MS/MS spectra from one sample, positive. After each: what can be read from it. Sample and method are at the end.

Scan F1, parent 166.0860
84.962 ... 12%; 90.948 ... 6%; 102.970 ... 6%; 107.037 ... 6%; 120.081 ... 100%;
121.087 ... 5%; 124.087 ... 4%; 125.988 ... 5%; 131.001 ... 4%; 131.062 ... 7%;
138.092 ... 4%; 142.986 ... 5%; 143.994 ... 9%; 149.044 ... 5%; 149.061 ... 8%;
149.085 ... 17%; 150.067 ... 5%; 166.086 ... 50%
Ion C9H12NO2+, likely [M+H]+ of C9H11NO2; structure open. (p = 0.96). Retention 0.8 min.
Ranked candidates for C9H11NO2 [M+H]+: Phenylalanine, NC(Cc1ccccc1)C(=O)O (0.37) | 2,3,5,6-tetrahydro-1H-indole-2-carboxylic acid, O=C(O)C1CC2=CCCC=C2N1 (0.03) | none of these (0.60)
Peaks: m/z 120.081 C8H10N+ loss of CH2O2 | m/z 138.092 C8H12NO+ loss of CO | m/z 166.086 C9H12NO2+ (precursor)

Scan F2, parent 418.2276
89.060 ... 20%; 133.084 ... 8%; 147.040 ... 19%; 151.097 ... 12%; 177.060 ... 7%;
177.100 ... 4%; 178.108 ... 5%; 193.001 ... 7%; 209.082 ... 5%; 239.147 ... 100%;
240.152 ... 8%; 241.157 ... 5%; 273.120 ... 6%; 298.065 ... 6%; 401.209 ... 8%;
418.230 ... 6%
Ion C16H36NO11+, likely [M+NH4]+ of C16H32O11; structure open. Likely class: Organooxygen compounds. (p = 0.93). Retention 1.3 min.
Ranked candidates for C16H32O11 [M+NH4]+: OCCOCCOCCOCCOCCOC1OC(CO)C(O)C(O)C1O (in silico) (0.20) | none of these (0.80)
Peaks: m/z 89.060 C4H9O2+ | m/z 133.084 C6H13O3+ | m/z 151.097 C6H15O4+ | m/z 178.108 C7H16NO4+ | m/z 209.082 C11H13O4+ | m/z 239.147 C10H23O6+ | m/z 418.230 C16H36NO11+ (precursor)

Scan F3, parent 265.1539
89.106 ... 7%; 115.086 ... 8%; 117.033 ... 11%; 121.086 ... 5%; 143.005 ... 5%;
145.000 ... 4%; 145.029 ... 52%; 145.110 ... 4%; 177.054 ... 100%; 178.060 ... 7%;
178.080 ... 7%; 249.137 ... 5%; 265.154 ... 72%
Level 3: C14H20N2O3 | [M+H]+ | Feruloylputrescine or isomer | COc1cc(C=CC(=O)NCCCCN)ccc1O. Class: Cinnamic acids and derivatives. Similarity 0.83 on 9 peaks. Retention 1.5 min.
Peaks: m/z 89.106 C4H13N2+ | m/z 115.086 C5H11N2O+ | m/z 117.033 C8H5O+ | m/z 145.029 C9H5O2+ | m/z 177.054 C10H9O3+ loss of C4H12N2 | m/z 265.154 C14H21N2O3+ (precursor)

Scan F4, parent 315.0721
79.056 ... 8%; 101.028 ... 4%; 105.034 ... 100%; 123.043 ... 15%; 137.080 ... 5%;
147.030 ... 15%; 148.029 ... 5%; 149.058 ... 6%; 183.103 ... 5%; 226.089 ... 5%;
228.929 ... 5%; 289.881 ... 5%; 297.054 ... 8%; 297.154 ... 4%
Ion formula C13H15O9+; adduct and structure open. Another ion of the same compound would help confirm this. (p = 0.92). Retention 1.6 min.
Peaks: m/z 105.034 C7H5O+ | m/z 123.043 C7H7O2+ | m/z 149.058 C9H9O2+ | m/z 183.103 C10H15O3+

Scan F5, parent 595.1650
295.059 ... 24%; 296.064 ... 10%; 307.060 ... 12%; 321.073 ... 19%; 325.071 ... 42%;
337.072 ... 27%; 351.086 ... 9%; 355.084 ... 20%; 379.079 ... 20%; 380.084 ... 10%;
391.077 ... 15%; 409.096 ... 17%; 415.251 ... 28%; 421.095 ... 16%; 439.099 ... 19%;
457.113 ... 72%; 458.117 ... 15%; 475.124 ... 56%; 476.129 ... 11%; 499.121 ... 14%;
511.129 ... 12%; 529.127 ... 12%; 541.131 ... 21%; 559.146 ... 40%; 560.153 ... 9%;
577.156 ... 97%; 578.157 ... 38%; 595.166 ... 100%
[M+H]+, C27H30O15, O=c1cc(-c2ccc(O)cc2)oc2c(C3OC(CO)C(O)C(O)C3O)c(O)c(C3OC(CO)C(O)C(O)C3O)c(O)c12, Vicenin 2 [level 2]. Class: Phenylpropanoids and polyketides / Flavonoids. Retention 1.8 min.
Peaks: m/z 295.059 C17H11O5+ | m/z 307.060 C18H11O5+ | m/z 321.073 C19H13O5+ | m/z 325.071 C18H13O6+ | m/z 337.072 C19H13O6+ | m/z 351.086 C20H15O6+ | m/z 355.084 C12H19O12+ | m/z 409.096 C15H21O13+ | m/z 421.095 C16H21O13+ | m/z 457.113 C23H21O10+ | m/z 475.124 C23H23O11+ | m/z 499.121 C25H23O11+ loss of C2H8O4 | m/z 541.131 C27H25O12+ loss of 3 H2O | m/z 559.146 C27H27O13+ loss of 2 H2O | m/z 577.156 C27H29O14+ loss of H2O | m/z 595.166 C27H31O15+ (precursor)

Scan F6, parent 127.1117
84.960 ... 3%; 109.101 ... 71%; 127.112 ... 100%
Ion formula C8H15O+; adduct and structure open. (p = 0.91). Retention 2.0 min.
Peaks: m/z 109.101 C8H13+ loss of H2O | m/z 127.112 C8H15O+ (precursor)

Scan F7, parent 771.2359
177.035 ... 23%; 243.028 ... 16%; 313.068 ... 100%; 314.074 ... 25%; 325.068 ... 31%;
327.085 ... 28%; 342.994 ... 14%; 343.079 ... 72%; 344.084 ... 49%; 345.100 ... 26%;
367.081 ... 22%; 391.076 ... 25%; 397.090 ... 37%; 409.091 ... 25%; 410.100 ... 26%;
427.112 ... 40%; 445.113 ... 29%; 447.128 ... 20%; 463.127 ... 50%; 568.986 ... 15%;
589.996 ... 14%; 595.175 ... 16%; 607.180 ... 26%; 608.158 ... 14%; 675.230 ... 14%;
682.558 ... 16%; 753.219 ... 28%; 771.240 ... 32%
Ion C34H43O20+, likely [M+H]+ of C34H42O20; structure open. (p = 0.96). Retention 2.2 min.
Peaks: m/z 243.028 C13H7O5+ | m/z 313.068 C17H13O6+ | m/z 325.068 C18H13O6+ | m/z 327.085 C18H15O6+ | m/z 342.994 C12H7O12+ | m/z 343.079 C18H15O7+ | m/z 345.100 C11H21O12+ | m/z 367.081 C20H15O7+ | m/z 397.090 C21H17O8+ | m/z 409.091 C22H17O8+ | m/z 445.113 C22H21O10+ | m/z 447.128 C22H23O10+ | m/z 463.127 C15H27O16+ | m/z 675.230 C33H39O15+ loss of CH4O5 | m/z 753.219 C34H41O19+ loss of H2O | m/z 771.240 C34H43O20+ (precursor)

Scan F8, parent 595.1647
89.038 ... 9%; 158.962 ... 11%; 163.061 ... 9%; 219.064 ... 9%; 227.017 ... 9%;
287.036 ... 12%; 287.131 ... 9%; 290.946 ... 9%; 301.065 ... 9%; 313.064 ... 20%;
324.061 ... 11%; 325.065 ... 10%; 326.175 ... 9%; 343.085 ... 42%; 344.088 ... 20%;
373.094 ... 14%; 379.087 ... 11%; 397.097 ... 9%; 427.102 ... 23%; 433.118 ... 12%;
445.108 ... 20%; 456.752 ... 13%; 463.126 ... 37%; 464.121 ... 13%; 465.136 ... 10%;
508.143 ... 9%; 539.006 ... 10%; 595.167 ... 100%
Ion formula C27H31O15+; adduct and structure open. (p = 0.98). Retention 2.5 min.
Peaks: m/z 89.038 C7H5+ | m/z 219.064 C12H11O4+ | m/z 227.017 C9H7O7+ | m/z 287.036 C11H11O9+ | m/z 290.946 C4H3O15+ | m/z 343.085 C11H19O12+ | m/z 379.087 C14H19O12+ | m/z 397.097 C14H21O13+ | m/z 427.102 C22H19O9+ | m/z 445.108 C22H21O10+ | m/z 463.126 C22H23O11+ | m/z 465.136 C22H25O11+ | m/z 595.167 C27H31O15+ (precursor)

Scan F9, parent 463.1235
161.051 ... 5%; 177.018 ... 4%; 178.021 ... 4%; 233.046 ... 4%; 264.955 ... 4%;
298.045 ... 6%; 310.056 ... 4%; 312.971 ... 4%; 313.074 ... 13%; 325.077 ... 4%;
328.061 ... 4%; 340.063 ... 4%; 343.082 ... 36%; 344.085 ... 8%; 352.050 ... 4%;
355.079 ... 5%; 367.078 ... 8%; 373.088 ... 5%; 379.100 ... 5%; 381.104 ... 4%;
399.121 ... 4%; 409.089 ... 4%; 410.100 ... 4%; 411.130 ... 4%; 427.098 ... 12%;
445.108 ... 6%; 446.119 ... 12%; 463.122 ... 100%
Ion formula C22H23O11+; adduct and structure open. May be an in-source fragment. (p = 0.98). Retention 2.5 min.
Peaks: m/z 177.018 C9H5O4+ | m/z 233.046 C12H9O5+ | m/z 313.074 C10H17O11+ | m/z 325.077 C11H17O11+ | m/z 343.082 C18H15O7+ | m/z 355.079 C19H15O7+ | m/z 367.078 C20H15O7+ loss of C2H8O4 | m/z 373.088 C19H17O8+ loss of C3H6O3 | m/z 379.100 C18H19O9+ loss of C4H4O2 | m/z 409.089 C22H17O8+ loss of 3 H2O | m/z 427.098 C22H19O9+ loss of 2 H2O | m/z 445.108 C22H21O10+ loss of H2O | m/z 463.122 C22H23O11+ (precursor)

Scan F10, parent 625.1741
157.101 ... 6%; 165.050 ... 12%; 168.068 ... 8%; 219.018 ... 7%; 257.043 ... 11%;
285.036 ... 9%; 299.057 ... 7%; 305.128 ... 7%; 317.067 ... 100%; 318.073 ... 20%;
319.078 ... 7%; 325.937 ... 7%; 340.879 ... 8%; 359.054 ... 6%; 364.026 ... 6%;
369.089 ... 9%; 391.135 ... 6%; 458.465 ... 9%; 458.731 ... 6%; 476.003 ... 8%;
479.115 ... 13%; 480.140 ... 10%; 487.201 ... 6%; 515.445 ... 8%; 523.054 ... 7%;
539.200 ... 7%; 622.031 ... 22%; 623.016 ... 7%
Ion formula C28H33O16+; adduct and structure open. Likely class: Flavonoids. (p = 0.97). Retention 2.7 min.
Peaks: m/z 157.101 C12H13+ | m/z 257.043 C14H9O5+ | m/z 285.036 C15H9O6+ | m/z 299.057 C9H15O11+ | m/z 369.089 C9H21O15+ | m/z 391.135 C20H23O8+ | m/z 479.115 C22H23O12+

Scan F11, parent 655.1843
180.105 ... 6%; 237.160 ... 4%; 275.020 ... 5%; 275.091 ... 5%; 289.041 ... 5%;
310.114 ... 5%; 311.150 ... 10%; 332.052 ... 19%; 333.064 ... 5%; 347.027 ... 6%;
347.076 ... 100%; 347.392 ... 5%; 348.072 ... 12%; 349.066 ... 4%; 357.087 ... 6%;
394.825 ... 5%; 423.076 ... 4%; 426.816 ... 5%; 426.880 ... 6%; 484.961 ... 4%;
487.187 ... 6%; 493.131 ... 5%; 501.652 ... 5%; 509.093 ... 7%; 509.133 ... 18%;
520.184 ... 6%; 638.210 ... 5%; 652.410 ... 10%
Ion formula C29H35O17+; adduct and structure open. Likely class: Flavonoids. (p = 0.96). Retention 2.7 min.
Peaks: m/z 275.091 C15H15O5+ | m/z 289.041 C7H13O12+ | m/z 311.150 C16H23O6+ | m/z 333.064 C9H17O13+ | m/z 347.076 C17H15O8+ | m/z 423.076 C15H19O14+ | m/z 493.131 C23H25O12+ | m/z 509.093 C22H21O14+

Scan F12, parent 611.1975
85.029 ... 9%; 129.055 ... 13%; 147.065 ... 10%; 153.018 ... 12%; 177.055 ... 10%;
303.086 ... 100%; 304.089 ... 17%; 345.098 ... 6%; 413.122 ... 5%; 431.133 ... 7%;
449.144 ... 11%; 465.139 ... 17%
Neutral formula C28H34O15 ([M+H]+); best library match Hesperidin, SMILES COc1ccc(C2CC(=O)c3c(O)cc(OC4OC(COC5OC(C)C(O)C(O)C5O)C(O)C(O)C4O)cc3O2)cc1O. Alternative with the same formula: 7-[(2-O-alpha-L-Rhamnopyranosyl-beta-D-glucopyranosyl)oxy]-4',5-dihydroxy-3'-methoxyflavanone (COc1cc(C2CC(=O)c3c(O)cc(OC4OC(CO)C(O)C(O)C4OC4OC(C)C(O)C(O)C4O)cc3O2)ccc1O). Class: Flavonoids. Retention 2.8 min.
Peaks: m/z 85.029 C4H5O2+ | m/z 129.055 C6H9O3+ | m/z 147.065 C6H11O4+ | m/z 153.018 C7H5O4+ | m/z 177.055 C10H9O3+ | m/z 303.086 C16H15O6+ | m/z 345.098 C18H17O7+ | m/z 413.122 C22H21O8+ | m/z 431.133 C22H23O9+ | m/z 449.144 C22H25O10+ | m/z 465.139 C22H25O11+

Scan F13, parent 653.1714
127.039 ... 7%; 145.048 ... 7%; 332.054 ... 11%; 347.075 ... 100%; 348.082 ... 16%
Ion formula C29H33O17+; adduct and structure open. (p = 1.00). Retention 2.9 min.
Peaks: m/z 127.039 C6H7O3+ | m/z 145.048 C6H9O4+ | m/z 347.075 C17H15O8+

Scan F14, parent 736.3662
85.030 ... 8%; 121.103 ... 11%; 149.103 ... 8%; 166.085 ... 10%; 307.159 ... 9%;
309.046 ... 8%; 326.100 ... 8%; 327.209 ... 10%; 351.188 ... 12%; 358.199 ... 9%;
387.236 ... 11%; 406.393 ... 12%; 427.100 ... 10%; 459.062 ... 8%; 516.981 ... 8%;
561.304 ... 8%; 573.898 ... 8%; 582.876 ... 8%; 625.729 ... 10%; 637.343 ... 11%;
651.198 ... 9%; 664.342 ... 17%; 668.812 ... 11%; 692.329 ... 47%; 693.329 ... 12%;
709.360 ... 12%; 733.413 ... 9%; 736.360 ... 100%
Ion C35H51N7NaO9+, likely [M+Na]+ of C35H51N7O9; structure open. Likely class: Carboxylic acids and derivatives. Another ion of the same compound would help confirm this. (p = 0.90). Retention 3.6 min.
Peaks: m/z 166.085 C9H12NO2+ | m/z 736.360 C35H51N7NaO9+ (precursor)

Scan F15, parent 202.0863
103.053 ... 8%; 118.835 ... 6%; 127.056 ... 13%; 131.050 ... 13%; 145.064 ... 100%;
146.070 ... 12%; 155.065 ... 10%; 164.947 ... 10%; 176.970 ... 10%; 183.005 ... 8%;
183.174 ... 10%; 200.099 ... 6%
Ion formula C12H12NO2+; adduct and structure open. (p = 0.95). Retention 4.2 min.
Peaks: m/z 103.053 C8H7+ loss of C4H5NO2 | m/z 131.050 C9H7O+ loss of C3H5NO | m/z 145.064 C10H9O+ loss of C2H3NO

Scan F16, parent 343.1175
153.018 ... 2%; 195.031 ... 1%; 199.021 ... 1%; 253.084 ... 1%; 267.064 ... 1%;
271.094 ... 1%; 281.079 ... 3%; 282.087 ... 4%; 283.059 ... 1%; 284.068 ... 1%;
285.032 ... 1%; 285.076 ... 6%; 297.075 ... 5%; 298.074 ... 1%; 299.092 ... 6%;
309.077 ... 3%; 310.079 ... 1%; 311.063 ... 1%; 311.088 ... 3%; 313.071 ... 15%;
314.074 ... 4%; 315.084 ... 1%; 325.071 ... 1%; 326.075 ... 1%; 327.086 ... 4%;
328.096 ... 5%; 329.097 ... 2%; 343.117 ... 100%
C19H18O6, [M+H]+: Scutellarein tetramethyl ether or an isomer (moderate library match). COc1ccc(-c2cc(=O)c3c(OC)c(OC)c(OC)cc3o2)cc1. Belongs to Flavonoids. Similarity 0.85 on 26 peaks. Retention 5.3 min.
Peaks: m/z 153.018 C7H5O4+ | m/z 199.021 C8H7O6+ | m/z 253.084 C16H13O3+ loss of C3H6O3 | m/z 267.064 C16H11O4+ loss of C3H8O2 | m/z 281.079 C17H13O4+ loss of C2H6O2 | m/z 283.059 C16H11O5+ loss of C3H8O | m/z 285.076 C16H13O5+ loss of C3H6O | m/z 297.075 C17H13O5+ loss of C2H6O | m/z 299.092 C17H15O5+ loss of C2H4O | m/z 309.077 C18H13O5+ loss of CH6O | m/z 311.088 C18H15O5+ loss of CH4O | m/z 313.071 C17H13O6+ loss of C2H6 | m/z 327.086 C18H15O6+ loss of CH4 | m/z 343.117 C19H19O6+ (precursor)

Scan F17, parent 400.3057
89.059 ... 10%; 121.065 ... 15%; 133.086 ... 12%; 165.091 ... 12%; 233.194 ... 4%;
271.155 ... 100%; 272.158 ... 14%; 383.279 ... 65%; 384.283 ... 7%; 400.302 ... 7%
Ion formula C22H42NO5+; adduct and structure open. Likely class: Benzene and substituted derivatives. (p = 1.00). Retention 7.5 min.
Peaks: m/z 121.065 C8H9O+ | m/z 165.091 C10H13O2+ | m/z 271.155 C14H23O5+ | m/z 383.279 C22H39O5+ loss of NH3 | m/z 400.302 C22H42NO5+ (precursor)

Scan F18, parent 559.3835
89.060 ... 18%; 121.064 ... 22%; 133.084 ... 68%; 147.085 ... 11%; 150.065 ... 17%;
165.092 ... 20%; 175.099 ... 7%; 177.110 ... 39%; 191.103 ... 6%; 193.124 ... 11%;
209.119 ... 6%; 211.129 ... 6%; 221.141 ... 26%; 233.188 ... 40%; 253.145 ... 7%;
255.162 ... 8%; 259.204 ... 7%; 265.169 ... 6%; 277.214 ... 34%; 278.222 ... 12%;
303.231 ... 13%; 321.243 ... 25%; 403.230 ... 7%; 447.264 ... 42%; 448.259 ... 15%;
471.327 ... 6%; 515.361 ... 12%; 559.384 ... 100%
Ion C30H55O9+, likely [M+H]+ of C30H54O9; structure open. (p = 0.94). Retention 7.6 min.
Ranked candidates for C30H54O9 [M+H]+: Anapoe-X-114, CC(C)(C)CC(C)(C)c1ccc(OCCOCCOCCOCCOCCOCCOCCOCCO)cc1 (0.46) | none of these (0.54)
Peaks: m/z 89.060 C4H9O2+ | m/z 121.064 C8H9O+ | m/z 133.084 C6H13O3+ | m/z 177.110 C8H17O4+ | m/z 233.188 C16H25O+ | m/z 259.204 C18H27O+ | m/z 277.214 C18H29O2+ | m/z 303.231 C20H31O2+ | m/z 321.243 C20H33O3+ | m/z 403.230 C20H35O8+ | m/z 471.327 C26H47O7+ loss of C4H8O2 | m/z 559.384 C30H55O9+ (precursor)

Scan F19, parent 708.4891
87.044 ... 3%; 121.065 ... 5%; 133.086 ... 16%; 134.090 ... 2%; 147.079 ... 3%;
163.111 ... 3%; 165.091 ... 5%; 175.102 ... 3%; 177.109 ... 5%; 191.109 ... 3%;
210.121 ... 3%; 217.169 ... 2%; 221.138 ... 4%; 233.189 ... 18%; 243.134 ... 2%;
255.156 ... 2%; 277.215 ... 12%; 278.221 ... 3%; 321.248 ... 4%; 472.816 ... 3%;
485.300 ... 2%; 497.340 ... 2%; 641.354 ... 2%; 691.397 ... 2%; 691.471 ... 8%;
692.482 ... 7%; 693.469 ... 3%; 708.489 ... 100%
Ion formula C36H70NO12+; adduct and structure open. (p = 0.98). Retention 8.1 min.
Peaks: m/z 87.044 C4H7O2+ | m/z 121.065 C8H9O+ | m/z 133.086 C6H13O3+ | m/z 147.079 C10H11O+ | m/z 163.111 C11H15O+ | m/z 165.091 C10H13O2+ | m/z 221.138 C10H21O5+ | m/z 233.189 C16H25O+ | m/z 255.156 C14H23O4+ | m/z 277.215 C18H29O2+ | m/z 708.489 C36H70NO12+ (precursor)

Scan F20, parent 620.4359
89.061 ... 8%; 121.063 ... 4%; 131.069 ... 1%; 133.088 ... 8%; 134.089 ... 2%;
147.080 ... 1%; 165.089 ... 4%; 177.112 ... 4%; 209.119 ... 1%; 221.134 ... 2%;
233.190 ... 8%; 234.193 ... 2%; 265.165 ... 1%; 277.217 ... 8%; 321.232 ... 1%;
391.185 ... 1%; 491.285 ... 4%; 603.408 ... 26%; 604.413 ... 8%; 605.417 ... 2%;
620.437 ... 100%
Ion formula C32H62NO10+; adduct and structure open. Likely class: Benzene and substituted derivatives. (p = 0.99). Retention 8.1 min.
Peaks: m/z 89.061 C4H9O2+ | m/z 121.063 C8H9O+ | m/z 131.069 C6H11O3+ | m/z 147.080 C10H11O+ | m/z 165.089 C10H13O2+ | m/z 177.112 C8H17O4+ | m/z 233.190 C16H25O+ | m/z 265.165 C12H25O6+ | m/z 277.217 C18H29O2+ | m/z 491.285 C24H43O10+ | m/z 603.408 C32H59O10+ loss of NH3 | m/z 620.437 C32H62NO10+ (precursor)

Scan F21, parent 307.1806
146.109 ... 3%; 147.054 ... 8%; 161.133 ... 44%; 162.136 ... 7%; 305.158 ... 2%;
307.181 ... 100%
Ion formula C20H23N2O+; adduct and structure open. Likely class: Diazanaphthalenes. (p = 1.00). Retention 8.3 min.
Peaks: m/z 147.054 C8H7N2O+ | m/z 161.133 C12H17+ | m/z 307.181 C20H23N2O+ (precursor)

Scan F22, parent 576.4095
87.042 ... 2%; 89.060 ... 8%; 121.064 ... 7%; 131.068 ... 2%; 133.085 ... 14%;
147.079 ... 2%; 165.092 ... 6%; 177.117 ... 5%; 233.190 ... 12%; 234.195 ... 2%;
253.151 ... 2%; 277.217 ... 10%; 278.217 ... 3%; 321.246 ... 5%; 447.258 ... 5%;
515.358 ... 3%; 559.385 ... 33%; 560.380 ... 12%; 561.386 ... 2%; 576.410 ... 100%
Ion formula C30H58NO9+; adduct and structure open. Likely class: Benzene and substituted derivatives. (p = 1.00). Retention 8.7 min.
Peaks: m/z 89.060 C4H9O2+ | m/z 121.064 C8H9O+ | m/z 131.068 C6H11O3+ | m/z 133.085 C6H13O3+ | m/z 147.079 C10H11O+ | m/z 233.190 C16H25O+ | m/z 277.217 C18H29O2+ | m/z 447.258 C22H39O9+ | m/z 515.358 C28H51O8+ loss of C2H7NO | m/z 559.385 C30H55O9+ loss of NH3 | m/z 560.380 C29H54NO9+ loss of CH4 | m/z 576.410 C30H58NO9+ (precursor)

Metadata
Species: Citrus sinensis
Acquired on: maXis 4G
Sample metadata: extract: ethanol (100%); material: leaf
Data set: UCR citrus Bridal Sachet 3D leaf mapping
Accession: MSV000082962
